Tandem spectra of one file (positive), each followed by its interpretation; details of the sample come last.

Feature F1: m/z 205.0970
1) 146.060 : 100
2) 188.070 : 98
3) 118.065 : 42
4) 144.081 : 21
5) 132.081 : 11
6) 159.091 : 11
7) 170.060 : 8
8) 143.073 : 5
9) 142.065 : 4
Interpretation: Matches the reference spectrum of Tryptophan. Formula C11H12N2O2, ion [M+H]+, structure NC(Cc1c[nH]c2ccccc12)C(=O)O. No standard was run, so an isomer is possible. Elutes at 2.8 min.
Assigned peaks: m/z 188.070 C11H10NO2+ loss of NH3; m/z 170.060 C11H8NO+ loss of H2O + NH3; m/z 159.091 C10H11N2+ tryptophan immonium; m/z 146.060 C9H8NO+ loss of C2H5NO; m/z 144.081 C10H10N+ loss of CH3NO2; m/z 142.065 C10H8N+ loss of CH5NO2; m/z 132.081 C9H10N+ loss of C2H3NO2; m/z 118.065 C8H8N+ loss of C3H5NO2

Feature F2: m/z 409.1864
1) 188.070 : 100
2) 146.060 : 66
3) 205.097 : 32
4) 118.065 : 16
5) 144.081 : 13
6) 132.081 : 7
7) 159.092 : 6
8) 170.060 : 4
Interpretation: The ion is C22H25N4O4+. Likely class: Indoles and derivatives. Elutes at 2.8 min.
Assigned peaks: m/z 205.097 C11H13N2O2+; m/z 188.070 C11H10NO2+; m/z 170.060 C11H8NO+; m/z 159.092 C10H11N2+; m/z 146.060 C9H8NO+; m/z 144.081 C10H10N+; m/z 132.081 C9H10N+; m/z 118.065 C8H8N+
Candidates for C11H12N2O2 [2M+H]+, with the chance of each: Tryptophan, NC(Cc1c[nH]c2ccccc12)C(=O)O, p=0.30; none of these, p=0.70

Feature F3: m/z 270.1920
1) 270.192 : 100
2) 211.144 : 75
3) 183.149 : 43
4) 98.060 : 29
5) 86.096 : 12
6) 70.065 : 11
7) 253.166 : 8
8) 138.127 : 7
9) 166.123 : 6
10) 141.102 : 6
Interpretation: C12H24N5O2+; most likely C12H23N5O2 as [M+H]+. No structure assigned. Likely class: Carboxylic acids and derivatives. Elutes at 2.8 min.
Assigned peaks: m/z 270.192 C12H24N5O2+ precursor; m/z 253.166 C12H21N4O2+ loss of NH3; m/z 211.144 C11H19N2O2+ loss of CH5N3; m/z 183.149 C10H19N2O+ loss of C2H5N3O; m/z 166.123 C10H16NO+ loss of C2H8N4O; m/z 141.102 C7H13N2O+ loss of C5H11N3O; m/z 138.127 C9H16N+ loss of C3H8N4O2; m/z 98.060 C5H8NO+ loss of C7H16N4O; m/z 86.096 C5H12N+ loss of C7H12N4O2; m/z 70.065 C4H8N+
Candidates for C12H23N5O2 [M+H]+, with the chance of each: cyclo(L-Leu-Arg), CC(C)CC1NC(=O)C(CCCNC(=N)N)NC1=O, p=0.44; CCC(C)C1NC(=O)C(CCCNC(=N)N)NC1=O (in silico), p=0.07; none of these, p=0.49

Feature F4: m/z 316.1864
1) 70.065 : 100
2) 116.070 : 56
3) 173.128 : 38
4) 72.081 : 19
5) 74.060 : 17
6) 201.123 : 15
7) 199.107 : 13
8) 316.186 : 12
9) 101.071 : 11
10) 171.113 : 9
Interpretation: C14H26N3O5+; most likely C14H25N3O5 as [M+H]+. No structure assigned. Elutes at 2.8 min.
Assigned peaks: m/z 316.186 C14H26N3O5+ precursor; m/z 201.123 C9H17N2O3+ loss of C5H9NO2; m/z 199.107 C9H15N2O3+ loss of C5H11NO2; m/z 173.128 C8H17N2O2+ loss of C6H9NO3; m/z 171.113 C8H15N2O2+ loss of C6H11NO3; m/z 116.070 C5H10NO2+; m/z 101.071 C4H9N2O+; m/z 74.060 C3H8NO+; m/z 72.081 C4H10N+; m/z 70.065 C4H8N+
Candidates for C14H25N3O5 [M+H]+, with the chance of each: Thr-Val-Pro, CC(C)C(NC(=O)C(N)C(C)O)C(=O)N1CCCC1C(=O)O, p=0.20; none of these, p=0.80

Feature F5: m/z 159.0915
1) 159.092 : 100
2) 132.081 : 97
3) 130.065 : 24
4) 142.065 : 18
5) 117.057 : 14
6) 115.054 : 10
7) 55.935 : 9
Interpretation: The ion is C10H11N2+. May be an in-source fragment. Elutes at 2.8 min.
Assigned peaks: m/z 159.092 C10H11N2+ precursor; m/z 142.065 C10H8N+ loss of NH3; m/z 132.081 C9H10N+ loss of HCN; m/z 130.065 C9H8N+ loss of CH3N; m/z 117.057 C8H7N+•; m/z 115.054 C9H7+ loss of CH4N2

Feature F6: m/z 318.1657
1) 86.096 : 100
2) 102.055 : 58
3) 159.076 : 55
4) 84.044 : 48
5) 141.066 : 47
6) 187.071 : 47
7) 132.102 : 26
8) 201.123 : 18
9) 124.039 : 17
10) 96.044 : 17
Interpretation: C13H24N3O6+; most likely C13H23N3O6 as [M+H]+. No structure assigned. Elutes at 2.8 min.
Assigned peaks: m/z 201.123 C9H17N2O3+ loss of C4H7NO3; m/z 187.071 C7H11N2O4+ loss of C6H13NO2; m/z 159.076 C6H11N2O3+ loss of C7H13NO3; m/z 141.066 C6H9N2O2+ loss of C7H15NO4; m/z 132.102 C6H14NO2+ loss of C7H10N2O4; m/z 124.039 C6H6NO2+ loss of C7H18N2O4; m/z 102.055 C4H8NO2+; m/z 96.044 C5H6NO+; m/z 86.096 C5H12N+; m/z 84.044 C4H6NO+
Candidates for C13H23N3O6 [M+H]+, with the chance of each: Gly-Glu-Leu, CC(C)CC(NC(=O)C(CCC(=O)O)NC(=O)CN)C(=O)O, p=0.12; Gly-Glu-Ile, CCC(C)C(NC(=O)C(CCC(=O)O)NC(=O)CN)C(=O)O, p=0.08; none of these, p=0.80

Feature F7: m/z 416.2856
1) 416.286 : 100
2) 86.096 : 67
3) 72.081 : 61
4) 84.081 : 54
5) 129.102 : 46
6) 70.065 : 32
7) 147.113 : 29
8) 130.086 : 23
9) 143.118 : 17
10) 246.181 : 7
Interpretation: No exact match. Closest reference: leucylvalyllysine, CC(C)CC(N)C(=O)NC(C(=O)NC(CCCCN)C(=O)O)C(C)C ([M+H]+ 359.2653), shifted by +57.0215 (+C2H3NO). So [M+H]+ of C19H37N5O5. Treat the relationship as a lead only. Elutes at 2.8 min.
Assigned peaks: m/z 416.286 C19H38N5O5+ precursor; m/z 246.181 C11H24N3O3+ loss of C8H14N2O2; m/z 147.113 C6H15N2O2+; m/z 143.118 C7H15N2O+; m/z 130.086 C6H12NO2+; m/z 129.102 C6H13N2O+; m/z 86.096 C5H12N+; m/z 84.081 C5H10N+; m/z 72.081 C4H10N+; m/z 70.065 C4H8N+

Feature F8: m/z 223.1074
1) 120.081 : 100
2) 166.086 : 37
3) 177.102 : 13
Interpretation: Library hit: Glycyl-L-phenylalanine; C11H14N2O3; [M+H]+; NCC(=O)NC(Cc1ccccc1)C(=O)O. Elutes at 2.8 min.
Assigned peaks: m/z 177.102 C10H13N2O+ loss of CH2O2; m/z 166.086 C9H12NO2+ loss of C2H3NO; m/z 120.081 C8H10N+ phenylalanine immonium

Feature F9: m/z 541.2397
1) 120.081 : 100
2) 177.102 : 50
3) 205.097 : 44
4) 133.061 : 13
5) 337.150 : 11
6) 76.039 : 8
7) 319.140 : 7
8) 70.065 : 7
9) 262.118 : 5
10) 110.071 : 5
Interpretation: C26H33N6O7+; most likely C26H32N6O7 as [M+H]+. No structure assigned. Elutes at 2.8 min.
Assigned peaks: m/z 337.150 C15H21N4O5+; m/z 319.140 C15H19N4O4+; m/z 262.118 C13H16N3O3+; m/z 205.097 C11H13N2O2+; m/z 177.102 C10H13N2O+; m/z 133.061 C4H9N2O3+; m/z 120.081 C8H10N+; m/z 110.071 C5H8N3+; m/z 76.039 C2H6NO2+; m/z 70.065 C4H8N+
Candidates for C26H32N6O7 [M+H]+, with the chance of each: NCC(=O)NC(Cc1ccccc1)C(=O)NCC(=O)NC(Cc1ccccc1)C(=O)NCC(=O)NCC(=O)O (in silico), p=0.16; NC(Cc1ccccc1)C(=O)NCC(=O)NCC(=O)NC(Cc1ccccc1)C(=O)NCC(=O)NCC(=O)O (in silico), p=0.03; NCC(=O)NC(Cc1ccccc1)C(=O)NCC(=O)NCC(=O)NC(Cc1ccccc1)C(=O)NCC(=O)O (in silico), p=0.03; none of these, p=0.78

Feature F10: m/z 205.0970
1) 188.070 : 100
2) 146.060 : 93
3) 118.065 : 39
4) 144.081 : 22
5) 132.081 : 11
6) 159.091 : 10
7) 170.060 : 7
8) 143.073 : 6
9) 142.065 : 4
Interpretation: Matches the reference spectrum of Tryptophan. Formula C11H12N2O2, ion [M+H]+, structure c1ccc2c(CC(N)C(=O)O)c[nH]c2c1. Regioisomers cannot be ruled out by MS2. Possibly an in-source product of F9. Elutes at 2.8 min.
Assigned peaks: m/z 188.070 C11H10NO2+ loss of NH3; m/z 170.060 C11H8NO+ loss of H2O + NH3; m/z 159.091 C10H11N2+ tryptophan immonium; m/z 146.060 C9H8NO+ loss of C2H5NO; m/z 144.081 C10H10N+ loss of CH3NO2; m/z 142.065 C10H8N+ loss of CH5NO2; m/z 132.081 C9H10N+ loss of C2H3NO2; m/z 118.065 C8H8N+ loss of C3H5NO2

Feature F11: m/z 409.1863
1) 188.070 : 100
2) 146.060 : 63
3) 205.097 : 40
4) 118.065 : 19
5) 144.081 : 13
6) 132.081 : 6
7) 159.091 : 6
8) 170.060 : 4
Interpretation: The ion is C22H25N4O4+. Elutes at 2.8 min.
Assigned peaks: m/z 205.097 C11H13N2O2+; m/z 188.070 C11H10NO2+; m/z 170.060 C11H8NO+; m/z 159.091 C10H11N2+; m/z 146.060 C9H8NO+; m/z 144.081 C10H10N+; m/z 132.081 C9H10N+; m/z 118.065 C8H8N+
Candidates for C11H12N2O2 [2M+H]+, with the chance of each: Tryptophan, NC(Cc1c[nH]c2ccccc12)C(=O)O, p=0.30; none of these, p=0.70

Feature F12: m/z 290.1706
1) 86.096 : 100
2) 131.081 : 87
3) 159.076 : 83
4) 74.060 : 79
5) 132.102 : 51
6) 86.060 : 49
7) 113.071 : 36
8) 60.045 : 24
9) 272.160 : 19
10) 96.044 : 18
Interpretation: C12H24N3O5+; most likely C12H23N3O5 as [M+H]+. No structure assigned. Likely class: Carboxylic acids and derivatives. Elutes at 2.9 min.
Assigned peaks: m/z 272.160 C12H22N3O4+ loss of H2O; m/z 159.076 C6H11N2O3+ loss of C6H13NO2; m/z 132.102 C6H14NO2+ loss of C6H10N2O3; m/z 131.081 C5H11N2O2+ loss of C7H13NO3; m/z 113.071 C5H9N2O+ loss of C7H15NO4; m/z 96.044 C5H6NO+ loss of C7H18N2O4; m/z 86.096 C5H12N+; m/z 86.060 C4H8NO+; m/z 74.060 C3H8NO+; m/z 60.045 C2H6NO+
Candidates for C12H23N3O5 [M+H]+, with the chance of each: Gly-Thr-Leu, CC(C)CC(NC(=O)C(NC(=O)CN)C(C)O)C(=O)O, p=0.15; Gly-Thr-Ile, CCC(C)C(NC(=O)C(NC(=O)CN)C(C)O)C(=O)O, p=0.03; none of these, p=0.82

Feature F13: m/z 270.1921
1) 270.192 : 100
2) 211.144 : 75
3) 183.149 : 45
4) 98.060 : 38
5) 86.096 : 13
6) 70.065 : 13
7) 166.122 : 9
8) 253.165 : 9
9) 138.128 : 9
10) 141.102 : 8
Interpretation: C12H24N5O2+; most likely C12H23N5O2 as [M+H]+. No structure assigned. Elutes at 2.9 min.
Assigned peaks: m/z 270.192 C12H24N5O2+ precursor; m/z 253.165 C12H21N4O2+ loss of NH3; m/z 211.144 C11H19N2O2+ loss of CH5N3; m/z 183.149 C10H19N2O+ loss of C2H5N3O; m/z 166.122 C10H16NO+ loss of C2H8N4O; m/z 141.102 C7H13N2O+ loss of C5H11N3O; m/z 138.128 C9H16N+ loss of C3H8N4O2; m/z 98.060 C5H8NO+ loss of C7H16N4O; m/z 86.096 C5H12N+ loss of C7H12N4O2; m/z 70.065 C4H8N+
Candidates for C12H23N5O2 [M+H]+, with the chance of each: cyclo(L-Leu-Arg), CC(C)CC1NC(=O)C(CCCNC(=N)N)NC1=O, p=0.44; CCC(C)C1NC(=O)C(CCCNC(=N)N)NC1=O (in silico), p=0.07; none of these, p=0.49

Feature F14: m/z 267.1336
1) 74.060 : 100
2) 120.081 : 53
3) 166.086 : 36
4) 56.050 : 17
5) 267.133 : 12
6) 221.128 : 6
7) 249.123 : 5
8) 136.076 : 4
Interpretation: Neutral formula C13H18N2O4 ([M+H]+); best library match H-Thr-Phe-OH, SMILES OC(C)C(N)C(=O)NC(Cc1ccccc1)C(=O)O. Elutes at 2.9 min.
Assigned peaks: m/z 267.133 C13H19N2O4+ precursor; m/z 249.123 C13H17N2O3+ loss of H2O; m/z 221.128 C12H17N2O2+ loss of CH2O2; m/z 166.086 C9H12NO2+ loss of C4H7NO2; m/z 136.076 C8H10NO+ loss of C5H9NO3; m/z 120.081 C8H10N+ phenylalanine immonium; m/z 74.060 C3H8NO+ loss of C10H11NO3; m/z 56.050 C3H6N+

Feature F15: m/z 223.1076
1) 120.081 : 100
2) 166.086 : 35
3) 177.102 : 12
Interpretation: Neutral formula C11H14N2O3 ([M+H]+); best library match Glycyl-L-phenylalanine, SMILES NCC(=O)NC(Cc1ccccc1)C(=O)O. Stereochemistry is not determined. Elutes at 2.9 min.
Assigned peaks: m/z 177.102 C10H13N2O+ loss of CH2O2; m/z 166.086 C9H12NO2+ loss of C2H3NO; m/z 120.081 C8H10N+ phenylalanine immonium

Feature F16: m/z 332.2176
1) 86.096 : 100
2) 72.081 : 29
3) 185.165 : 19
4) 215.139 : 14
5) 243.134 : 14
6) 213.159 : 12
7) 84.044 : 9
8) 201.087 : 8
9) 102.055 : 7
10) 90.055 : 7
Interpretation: C15H30N3O5+; most likely C15H29N3O5 as [M+H]+. No structure assigned. Likely class: Polypeptides. Elutes at 2.9 min.
Assigned peaks: m/z 243.134 C11H19N2O4+ loss of C4H11NO; m/z 215.139 C10H19N2O3+ loss of C5H11NO2; m/z 213.159 C11H21N2O2+ loss of C4H9NO3; m/z 201.087 C8H13N2O4+ loss of C7H17NO; m/z 185.165 C10H21N2O+ loss of C5H9NO4; m/z 102.055 C4H8NO2+; m/z 90.055 C3H8NO2+; m/z 86.096 C5H12N+; m/z 84.044 C4H6NO+; m/z 72.081 C4H10N+
Candidates for C15H29N3O5 [M+H]+, with the chance of each: Leu-Val-Thr, CC(C)CC(N)C(=O)NC(C(=O)NC(C(=O)O)C(C)O)C(C)C, p=0.09; Val-Leu-Thr, CC(C)CC(NC(=O)C(N)C(C)C)C(=O)NC(C(=O)O)C(C)O, p=0.05; Ile-Val-Thr, CCC(C)C(N)C(=O)NC(C(=O)NC(C(=O)O)C(C)O)C(C)C, p=0.04; none of these, p=0.82

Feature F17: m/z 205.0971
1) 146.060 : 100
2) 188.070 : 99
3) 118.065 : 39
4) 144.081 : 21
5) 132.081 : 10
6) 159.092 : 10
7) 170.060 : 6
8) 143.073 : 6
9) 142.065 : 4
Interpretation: [M+H]+ of Tryptophan (C11H12N2O2); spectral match. NC(Cc1c[nH]c2ccccc12)C(=O)O. Elutes at 2.9 min.
Assigned peaks: m/z 188.070 C11H10NO2+ loss of NH3; m/z 170.060 C11H8NO+ loss of H2O + NH3; m/z 159.092 C10H11N2+ tryptophan immonium; m/z 146.060 C9H8NO+ loss of C2H5NO; m/z 144.081 C10H10N+ loss of CH3NO2; m/z 142.065 C10H8N+ loss of CH5NO2; m/z 132.081 C9H10N+ loss of C2H3NO2; m/z 118.065 C8H8N+ loss of C3H5NO2

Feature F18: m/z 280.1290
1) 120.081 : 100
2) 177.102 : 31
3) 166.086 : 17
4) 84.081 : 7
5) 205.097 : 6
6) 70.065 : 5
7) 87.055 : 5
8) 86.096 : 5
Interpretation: C13H18N3O4+; most likely C13H17N3O4 as [M+H]+. No structure assigned. Elutes at 2.9 min.
Assigned peaks: m/z 205.097 C11H13N2O2+ loss of C2H5NO2; m/z 177.102 C10H13N2O+ loss of C3H5NO3; m/z 166.086 C9H12NO2+ loss of C4H6N2O2; m/z 120.081 C8H10N+ loss of C5H8N2O4; m/z 87.055 C3H7N2O+ loss of C10H11NO3; m/z 86.096 C5H12N+ loss of C8H6N2O4; m/z 84.081 C5H10N+ loss of C8H8N2O4; m/z 70.065 C4H8N+
Candidates for C13H17N3O4 [M+H]+, with the chance of each: Gly-Phe-Gly, NCC(=O)NC(Cc1ccccc1)C(=O)NCC(=O)O, p=0.16; Gly-Gly-Phe, NCC(=O)NCC(=O)NC(Cc1ccccc1)C(=O)O, p=0.07; Phe-Gly-Gly, NC(Cc1ccccc1)C(=O)NCC(=O)NCC(=O)O, p=0.06; none of these, p=0.71

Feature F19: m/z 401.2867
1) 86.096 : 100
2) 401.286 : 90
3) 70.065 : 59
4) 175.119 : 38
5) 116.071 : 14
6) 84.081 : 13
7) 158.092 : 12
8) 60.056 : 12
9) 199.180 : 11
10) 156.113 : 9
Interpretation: [M+H]+ of C18H36N6O4: leucylisoleucylarginine, CCC(C)C(NC(=O)C(N)CC(C)C)C(=O)NC(CCCN=C(N)N)C(=O)O, or an isomer much like it. Elutes at 2.9 min.
Assigned peaks: m/z 401.286 C18H37N6O4+ precursor; m/z 199.180 C11H23N2O+; m/z 175.119 C6H15N4O2+; m/z 158.092 C6H12N3O2+; m/z 156.113 C7H14N3O+; m/z 116.071 C5H10NO2+; m/z 86.096 C5H12N+; m/z 84.081 C5H10N+; m/z 70.065 C4H8N+
Candidates for C18H36N6O4 [M+H]+, with the chance of each: leucylleucylarginine, CC(C)CC(N)C(=O)NC(CC(C)C)C(=O)NC(CCCN=C(N)N)C(=O)O, p=0.13; leucylisoleucylarginine, CCC(C)C(NC(=O)C(N)CC(C)C)C(=O)NC(CCCN=C(N)N)C(=O)O, p=0.05; none of these, p=0.82

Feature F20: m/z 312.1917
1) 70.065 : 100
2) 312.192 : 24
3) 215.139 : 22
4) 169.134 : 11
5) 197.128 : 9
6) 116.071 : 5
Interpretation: C15H26N3O4+; most likely C15H25N3O4 as [M+H]+. No structure assigned. Elutes at 2.9 min.
Assigned peaks: m/z 312.192 C15H26N3O4+ precursor; m/z 215.139 C10H19N2O3+ loss of C5H7NO; m/z 197.128 C10H17N2O2+ loss of C5H9NO2; m/z 169.134 C9H17N2O+ loss of C6H9NO3; m/z 116.071 C5H10NO2+ loss of C10H16N2O2; m/z 70.065 C4H8N+
Candidates for C15H25N3O4 [M+H]+, with the chance of each: Pro-Pro-Val, CC(C)C(NC(=O)C1CCCN1C(=O)C1CCCN1)C(=O)O, p=0.39; Val-pro-pro, CC(C)C(N)C(=O)N1CCCC1C(=O)N1CCCC1C(=O)O, p=0.11; Pro-Val-Pro, CC(C)C(NC(=O)C1CCCN1)C(=O)N1CCCC1C(=O)O, p=0.07; none of these, p=0.43

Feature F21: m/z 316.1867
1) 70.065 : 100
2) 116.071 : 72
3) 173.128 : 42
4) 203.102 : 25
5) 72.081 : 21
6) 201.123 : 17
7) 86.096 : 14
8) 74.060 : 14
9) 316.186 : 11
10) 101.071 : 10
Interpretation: C14H26N3O5+; most likely C14H25N3O5 as [M+H]+. No structure assigned. Likely class: Carboxylic acids and derivatives. Elutes at 2.9 min.
Assigned peaks: m/z 316.186 C14H26N3O5+ precursor; m/z 203.102 C8H15N2O4+ loss of C6H11NO; m/z 201.123 C9H17N2O3+ loss of C5H9NO2; m/z 173.128 C8H17N2O2+ loss of C6H9NO3; m/z 116.071 C5H10NO2+; m/z 101.071 C4H9N2O+; m/z 86.096 C5H12N+; m/z 74.060 C3H8NO+; m/z 72.081 C4H10N+; m/z 70.065 C4H8N+
Candidates for C14H25N3O5 [M+H]+, with the chance of each: Thr-Val-Pro, CC(C)C(NC(=O)C(N)C(C)O)C(=O)N1CCCC1C(=O)O, p=0.20; none of these, p=0.80

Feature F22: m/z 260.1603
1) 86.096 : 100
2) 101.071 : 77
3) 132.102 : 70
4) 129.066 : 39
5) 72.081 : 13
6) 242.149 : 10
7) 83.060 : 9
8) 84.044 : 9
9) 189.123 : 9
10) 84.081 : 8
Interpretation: C11H22N3O4+; most likely C11H21N3O4 as [M+H]+. No structure assigned. Likely class: Carboxylic acids and derivatives. Elutes at 2.9 min.
Assigned peaks: m/z 242.149 C11H20N3O3+ loss of H2O; m/z 189.123 C8H17N2O3+ loss of C3H5NO; m/z 132.102 C6H14NO2+ loss of C5H8N2O2; m/z 129.066 C5H9N2O2+ loss of C6H13NO2; m/z 101.071 C4H9N2O+ loss of C7H13NO3; m/z 86.096 C5H12N+ loss of C6H10N2O4; m/z 84.081 C5H10N+ loss of C6H12N2O4; m/z 84.044 C4H6NO+ loss of C7H16N2O3; m/z 83.060 C4H7N2+ loss of C7H15NO4; m/z 72.081 C4H10N+ loss of C7H12N2O4

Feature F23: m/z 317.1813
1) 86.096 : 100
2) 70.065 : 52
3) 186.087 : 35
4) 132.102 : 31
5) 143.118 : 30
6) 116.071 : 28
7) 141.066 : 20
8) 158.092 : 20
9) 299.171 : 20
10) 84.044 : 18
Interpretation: C13H25N4O5+; most likely C13H24N4O5 as [M+H]+. No structure assigned. Elutes at 2.9 min.
Assigned peaks: m/z 299.171 C13H23N4O4+ loss of H2O; m/z 186.087 C7H12N3O3+ loss of C6H13NO2; m/z 158.092 C6H12N3O2+ loss of C7H13NO3; m/z 143.118 C7H15N2O+ loss of C6H10N2O4; m/z 141.066 C6H9N2O2+ loss of C7H16N2O3; m/z 132.102 C6H14NO2+ loss of C7H11N3O3; m/z 116.071 C5H10NO2+; m/z 86.096 C5H12N+; m/z 84.044 C4H6NO+; m/z 70.065 C4H8N+

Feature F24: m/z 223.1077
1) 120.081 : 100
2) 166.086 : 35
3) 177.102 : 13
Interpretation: [M+H]+ of Glycyl-L-phenylalanine (C11H14N2O3); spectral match. NCC(=O)NC(Cc1ccccc1)C(=O)O Stereochemistry is not determined. Elutes at 3.0 min.
Assigned peaks: m/z 177.102 C10H13N2O+ loss of CH2O2; m/z 166.086 C9H12NO2+ loss of C2H3NO; m/z 120.081 C8H10N+ phenylalanine immonium

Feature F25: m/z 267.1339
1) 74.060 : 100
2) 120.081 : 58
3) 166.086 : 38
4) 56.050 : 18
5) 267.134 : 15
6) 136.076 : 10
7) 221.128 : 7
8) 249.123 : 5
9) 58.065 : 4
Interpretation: C13H18N2O4, seen as [M+H]+. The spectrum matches H-Thr-Phe-OH, C(c1ccccc1)C(NC(=O)C(N)C(C)O)C(=O)O (MSI level 2). Elutes at 3.0 min.
Assigned peaks: m/z 267.134 C13H19N2O4+ precursor; m/z 249.123 C13H17N2O3+ loss of H2O; m/z 221.128 C12H17N2O2+ loss of CH2O2; m/z 166.086 C9H12NO2+ loss of C4H7NO2; m/z 136.076 C8H10NO+ loss of C5H9NO3; m/z 120.081 C8H10N+ phenylalanine immonium; m/z 74.060 C3H8NO+ loss of C10H11NO3; m/z 58.065 C3H8N+; m/z 56.050 C3H6N+

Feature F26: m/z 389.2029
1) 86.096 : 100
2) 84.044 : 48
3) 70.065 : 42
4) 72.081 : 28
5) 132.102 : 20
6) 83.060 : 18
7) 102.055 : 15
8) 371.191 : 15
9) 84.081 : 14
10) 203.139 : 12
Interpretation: C16H29N4O7+; most likely C16H28N4O7 as [M+H]+. No structure assigned. Elutes at 3.0 min.
Assigned peaks: m/z 371.191 C16H27N4O6+ loss of H2O; m/z 203.139 C9H19N2O3+ loss of C7H10N2O4; m/z 132.102 C6H14NO2+; m/z 102.055 C4H8NO2+; m/z 86.096 C5H12N+; m/z 84.081 C5H10N+; m/z 84.044 C4H6NO+; m/z 83.060 C4H7N2+; m/z 72.081 C4H10N+; m/z 70.065 C4H8N+
Candidates for C16H28N4O7 [M+H]+, with the chance of each: Gln-Glu-Leu, CC(C)CC(NC(=O)C(CCC(=O)O)NC(=O)C(N)CCC(N)=O)C(=O)O, p=0.34; Gln-Glu-Ile, CCC(C)C(NC(=O)C(CCC(=O)O)NC(=O)C(N)CCC(N)=O)C(=O)O, p=0.09; Glu-Gln-Leu, CC(C)CC(NC(=O)C(CCC(N)=O)NC(=O)C(N)CCC(=O)O)C(=O)O, p=0.08; none of these, p=0.49

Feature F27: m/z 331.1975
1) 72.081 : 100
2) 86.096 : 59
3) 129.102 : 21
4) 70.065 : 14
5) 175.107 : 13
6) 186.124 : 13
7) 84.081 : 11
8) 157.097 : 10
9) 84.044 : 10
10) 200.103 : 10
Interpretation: C14H27N4O5+; most likely C14H26N4O5 as [M+H]+. No structure assigned. Elutes at 3.0 min.
Assigned peaks: m/z 200.103 C8H14N3O3+ loss of C6H13NO2; m/z 186.124 C8H16N3O2+ loss of C6H11NO3; m/z 175.107 C7H15N2O3+ loss of C7H12N2O2; m/z 157.097 C7H13N2O2+ loss of C7H14N2O3; m/z 129.102 C6H13N2O+; m/z 86.096 C5H12N+; m/z 84.081 C5H10N+; m/z 84.044 C4H6NO+; m/z 72.081 C4H10N+; m/z 70.065 C4H8N+

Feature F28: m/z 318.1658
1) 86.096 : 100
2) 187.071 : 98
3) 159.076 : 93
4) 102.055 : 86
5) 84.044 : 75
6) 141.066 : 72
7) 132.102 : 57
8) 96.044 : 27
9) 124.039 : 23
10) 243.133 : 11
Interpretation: C13H24N3O6+; most likely C13H23N3O6 as [M+H]+. No structure assigned. Elutes at 3.0 min.
Assigned peaks: m/z 243.133 C11H19N2O4+ loss of C2H5NO2; m/z 187.071 C7H11N2O4+ loss of C6H13NO2; m/z 159.076 C6H11N2O3+ loss of C7H13NO3; m/z 141.066 C6H9N2O2+ loss of C7H15NO4; m/z 132.102 C6H14NO2+ loss of C7H10N2O4; m/z 124.039 C6H6NO2+ loss of C7H18N2O4; m/z 102.055 C4H8NO2+; m/z 96.044 C5H6NO+; m/z 86.096 C5H12N+; m/z 84.044 C4H6NO+
Candidates for C13H23N3O6 [M+H]+, with the chance of each: Glu-Gly-Ile, CCC(C)C(NC(=O)CNC(=O)C(N)CCC(=O)O)C(=O)O, p=0.09; Glu-Gly-Leu, CC(C)CC(NC(=O)CNC(=O)C(N)CCC(=O)O)C(=O)O, p=0.04; Gly-Glu-Ile, CCC(C)C(NC(=O)C(CCC(=O)O)NC(=O)CN)C(=O)O, p=0.04; Gly-Glu-Leu, CC(C)CC(NC(=O)C(CCC(=O)O)NC(=O)CN)C(=O)O, p=0.03; none of these, p=0.80

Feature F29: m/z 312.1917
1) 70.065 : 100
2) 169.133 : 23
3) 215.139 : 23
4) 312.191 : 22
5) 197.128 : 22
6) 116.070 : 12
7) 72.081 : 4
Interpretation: C15H26N3O4+; most likely C15H25N3O4 as [M+H]+. No structure assigned. Elutes at 3.0 min.
Assigned peaks: m/z 312.191 C15H26N3O4+ precursor; m/z 215.139 C10H19N2O3+ loss of C5H7NO; m/z 197.128 C10H17N2O2+ loss of C5H9NO2; m/z 169.133 C9H17N2O+ loss of C6H9NO3; m/z 116.070 C5H10NO2+ loss of C10H16N2O2; m/z 72.081 C4H10N+; m/z 70.065 C4H8N+
Candidates for C15H25N3O4 [M+H]+, with the chance of each: Pro-Pro-Val, CC(C)C(NC(=O)C1CCCN1C(=O)C1CCCN1)C(=O)O, p=0.39; Val-pro-pro, CC(C)C(N)C(=O)N1CCCC1C(=O)N1CCCC1C(=O)O, p=0.11; Pro-Val-Pro, CC(C)C(NC(=O)C1CCCN1)C(=O)N1CCCC1C(=O)O, p=0.07; none of these, p=0.43

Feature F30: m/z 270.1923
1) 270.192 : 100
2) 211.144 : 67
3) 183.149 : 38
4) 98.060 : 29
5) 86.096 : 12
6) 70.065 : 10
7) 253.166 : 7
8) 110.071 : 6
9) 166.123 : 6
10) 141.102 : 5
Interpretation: C12H24N5O2+; most likely C12H23N5O2 as [M+H]+. No structure assigned. Elutes at 3.0 min.
Assigned peaks: m/z 270.192 C12H24N5O2+ precursor; m/z 253.166 C12H21N4O2+ loss of NH3; m/z 211.144 C11H19N2O2+ loss of CH5N3; m/z 183.149 C10H19N2O+ loss of C2H5N3O; m/z 166.123 C10H16NO+ loss of C2H8N4O; m/z 141.102 C7H13N2O+ loss of C5H11N3O; m/z 110.071 C5H8N3+ loss of C7H16N2O2; m/z 98.060 C5H8NO+ loss of C7H16N4O; m/z 86.096 C5H12N+ loss of C7H12N4O2; m/z 70.065 C4H8N+
Candidates for C12H23N5O2 [M+H]+, with the chance of each: cyclo(L-Leu-Arg), CC(C)CC1NC(=O)C(CCCNC(=N)N)NC1=O, p=0.44; CCC(C)C1NC(=O)C(CCCNC(=N)N)NC1=O (in silico), p=0.07; none of these, p=0.49

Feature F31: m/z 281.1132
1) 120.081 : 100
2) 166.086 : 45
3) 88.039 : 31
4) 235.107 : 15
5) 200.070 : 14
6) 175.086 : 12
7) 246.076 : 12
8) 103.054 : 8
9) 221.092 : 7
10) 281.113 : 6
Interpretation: [M+H]+ of Asp-Phe (C13H16N2O5); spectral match. NC(CC(=O)O)C(=O)NC(Cc1ccccc1)C(=O)O. Elutes at 3.0 min.
Assigned peaks: m/z 281.113 C13H17N2O5+ precursor; m/z 246.076 C13H12NO4+ loss of H2O + NH3; m/z 235.107 C12H15N2O3+ loss of CH2O2; m/z 221.092 C11H13N2O3+ loss of C2H4O2; m/z 200.070 C12H10NO2+ loss of CH7NO3; m/z 175.086 C10H11N2O+ loss of C3H6O4; m/z 166.086 C9H12NO2+ loss of C4H5NO3; m/z 120.081 C8H10N+ phenylalanine immonium; m/z 103.054 C8H7+ loss of C5H10N2O5; m/z 88.039 C3H6NO2+ loss of C10H11NO3

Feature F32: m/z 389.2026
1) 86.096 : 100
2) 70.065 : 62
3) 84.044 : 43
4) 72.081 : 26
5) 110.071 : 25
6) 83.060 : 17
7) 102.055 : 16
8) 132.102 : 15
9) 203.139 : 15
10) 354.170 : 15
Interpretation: C16H29N4O7+; most likely C16H28N4O7 as [M+H]+. No structure assigned. Elutes at 3.0 min.
Assigned peaks: m/z 203.139 C9H19N2O3+ loss of C7H10N2O4; m/z 132.102 C6H14NO2+; m/z 110.071 C5H8N3+; m/z 102.055 C4H8NO2+; m/z 86.096 C5H12N+; m/z 84.044 C4H6NO+; m/z 83.060 C4H7N2+; m/z 72.081 C4H10N+; m/z 70.065 C4H8N+
Candidates for C16H28N4O7 [M+H]+, with the chance of each: Gln-Glu-Leu, CC(C)CC(NC(=O)C(CCC(=O)O)NC(=O)C(N)CCC(N)=O)C(=O)O, p=0.34; Gln-Glu-Ile, CCC(C)C(NC(=O)C(CCC(=O)O)NC(=O)C(N)CCC(N)=O)C(=O)O, p=0.09; Glu-Gln-Leu, CC(C)CC(NC(=O)C(CCC(N)=O)NC(=O)C(N)CCC(=O)O)C(=O)O, p=0.08; none of these, p=0.49

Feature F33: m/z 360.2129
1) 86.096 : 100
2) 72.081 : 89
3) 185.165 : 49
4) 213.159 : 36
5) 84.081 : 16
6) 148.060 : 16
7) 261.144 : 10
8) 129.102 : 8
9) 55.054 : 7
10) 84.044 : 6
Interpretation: C16H30N3O6+; most likely C16H29N3O6 as [M+H]+. No structure assigned. Elutes at 3.0 min.
Assigned peaks: m/z 261.144 C11H21N2O5+ loss of C5H9NO; m/z 213.159 C11H21N2O2+ loss of C5H9NO4; m/z 185.165 C10H21N2O+ loss of C6H9NO5; m/z 148.060 C5H10NO4+; m/z 129.102 C6H13N2O+; m/z 86.096 C5H12N+; m/z 84.081 C5H10N+; m/z 84.044 C4H6NO+; m/z 72.081 C4H10N+; m/z 55.054 C4H7+
Candidates for C16H29N3O6 [M+H]+, with the chance of each: Ile-Val-Glu, CCC(C)C(N)C(=O)NC(C(=O)NC(CCC(=O)O)C(=O)O)C(C)C, p=0.48; Leu-Val-Glu, CC(C)CC(N)C(=O)NC(C(=O)NC(CCC(=O)O)C(=O)O)C(C)C, p=0.06; Val-Ile-Glu, CCC(C)C(NC(=O)C(N)C(C)C)C(=O)NC(CCC(=O)O)C(=O)O, p=0.04; none of these, p=0.42

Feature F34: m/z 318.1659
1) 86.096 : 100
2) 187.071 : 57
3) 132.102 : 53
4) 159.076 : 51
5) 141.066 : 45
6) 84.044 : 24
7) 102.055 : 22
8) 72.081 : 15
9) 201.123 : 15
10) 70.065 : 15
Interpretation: C13H24N3O6+; most likely C13H23N3O6 as [M+H]+. No structure assigned. Elutes at 3.0 min.
Assigned peaks: m/z 201.123 C9H17N2O3+ loss of C4H7NO3; m/z 187.071 C7H11N2O4+ loss of C6H13NO2; m/z 159.076 C6H11N2O3+ loss of C7H13NO3; m/z 141.066 C6H9N2O2+ loss of C7H15NO4; m/z 132.102 C6H14NO2+ loss of C7H10N2O4; m/z 102.055 C4H8NO2+; m/z 86.096 C5H12N+; m/z 84.044 C4H6NO+; m/z 72.081 C4H10N+; m/z 70.065 C4H8N+
Candidates for C13H23N3O6 [M+H]+, with the chance of each: Glu-Gly-Ile, CCC(C)C(NC(=O)CNC(=O)C(N)CCC(=O)O)C(=O)O, p=0.09; Glu-Gly-Leu, CC(C)CC(NC(=O)CNC(=O)C(N)CCC(=O)O)C(=O)O, p=0.04; Gly-Glu-Ile, CCC(C)C(NC(=O)C(CCC(=O)O)NC(=O)CN)C(=O)O, p=0.04; Gly-Glu-Leu, CC(C)CC(NC(=O)C(CCC(=O)O)NC(=O)CN)C(=O)O, p=0.03; none of these, p=0.80

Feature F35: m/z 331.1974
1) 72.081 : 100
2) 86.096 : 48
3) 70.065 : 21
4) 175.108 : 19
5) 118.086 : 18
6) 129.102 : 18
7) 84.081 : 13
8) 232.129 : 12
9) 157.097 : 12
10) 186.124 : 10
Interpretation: C14H27N4O5+; most likely C14H26N4O5 as [M+H]+. No structure assigned. Elutes at 3.0 min.
Assigned peaks: m/z 232.129 C9H18N3O4+ loss of C5H9NO; m/z 186.124 C8H16N3O2+ loss of C6H11NO3; m/z 175.108 C7H15N2O3+ loss of C7H12N2O2; m/z 157.097 C7H13N2O2+ loss of C7H14N2O3; m/z 129.102 C6H13N2O+; m/z 118.086 C5H12NO2+; m/z 86.096 C5H12N+; m/z 84.081 C5H10N+; m/z 72.081 C4H10N+; m/z 70.065 C4H8N+
Candidates for C14H26N4O5 [M+H]+, with the chance of each: CC(C)C(N)C(=O)NCC(=O)NCC(=O)NC(C(=O)O)C(C)C (in silico), p=0.14; none of these, p=0.86

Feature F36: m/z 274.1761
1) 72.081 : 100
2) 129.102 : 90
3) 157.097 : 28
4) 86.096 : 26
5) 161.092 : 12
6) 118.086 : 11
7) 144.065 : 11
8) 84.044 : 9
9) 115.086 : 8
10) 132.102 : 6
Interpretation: C12H24N3O4+; most likely C12H23N3O4 as [M+H]+. No structure assigned. Elutes at 3.1 min.
Assigned peaks: m/z 161.092 C6H13N2O3+ loss of C6H11NO; m/z 157.097 C7H13N2O2+ loss of C5H11NO2; m/z 144.065 C6H10NO3+ loss of C6H14N2O; m/z 132.102 C6H14NO2+ loss of C6H10N2O2; m/z 129.102 C6H13N2O+ loss of C6H11NO3; m/z 118.086 C5H12NO2+ loss of C7H12N2O2; m/z 115.086 C5H11N2O+ loss of C7H13NO3; m/z 86.096 C5H12N+ loss of C7H12N2O4; m/z 84.044 C4H6NO+ loss of C8H18N2O3; m/z 72.081 C4H10N+
Candidates for C12H23N3O4 [M+H]+, with the chance of each: Ala-Ala-Ile, CCC(C)C(NC(=O)C(C)NC(=O)C(C)N)C(=O)O, p=0.12; Gly-Val-Val, CC(C)C(NC(=O)C(NC(=O)CN)C(C)C)C(=O)O, p=0.12; none of these, p=0.76

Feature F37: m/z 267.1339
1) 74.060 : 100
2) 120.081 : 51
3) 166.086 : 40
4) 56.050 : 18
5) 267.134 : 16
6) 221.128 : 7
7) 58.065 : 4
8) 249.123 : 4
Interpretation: Neutral formula C13H18N2O4 ([M+H]+); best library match H-Thr-Phe-OH, SMILES CC(O)C(N)C(=O)NC(Cc1ccccc1)C(=O)O. A positional isomer or stereoisomer could give the same spectrum. Elutes at 3.1 min.
Assigned peaks: m/z 267.134 C13H19N2O4+ precursor; m/z 249.123 C13H17N2O3+ loss of H2O; m/z 221.128 C12H17N2O2+ loss of CH2O2; m/z 166.086 C9H12NO2+ loss of C4H7NO2; m/z 120.081 C8H10N+ phenylalanine immonium; m/z 74.060 C3H8NO+ loss of C10H11NO3; m/z 58.065 C3H8N+; m/z 56.050 C3H6N+

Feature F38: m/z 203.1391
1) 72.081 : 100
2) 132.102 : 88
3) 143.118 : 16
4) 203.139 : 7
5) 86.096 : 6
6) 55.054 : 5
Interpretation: The ion is C9H19N2O3+. Elutes at 3.1 min.
Assigned peaks: m/z 203.139 C9H19N2O3+ precursor; m/z 143.118 C7H15N2O+ loss of C2H4O2; m/z 132.102 C6H14NO2+ loss of C3H5NO; m/z 86.096 C5H12N+ loss of C4H7NO3; m/z 72.081 C4H10N+ loss of C5H9NO3; m/z 55.054 C4H7+ loss of C5H12N2O3

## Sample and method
Sample origin: Mus musculus
MS platform: Q Exactive
Run details: extract: 70% methanol; material: duodenum; genotype: Baat knockout
Dataset: BAAT knockout mouse metabolome
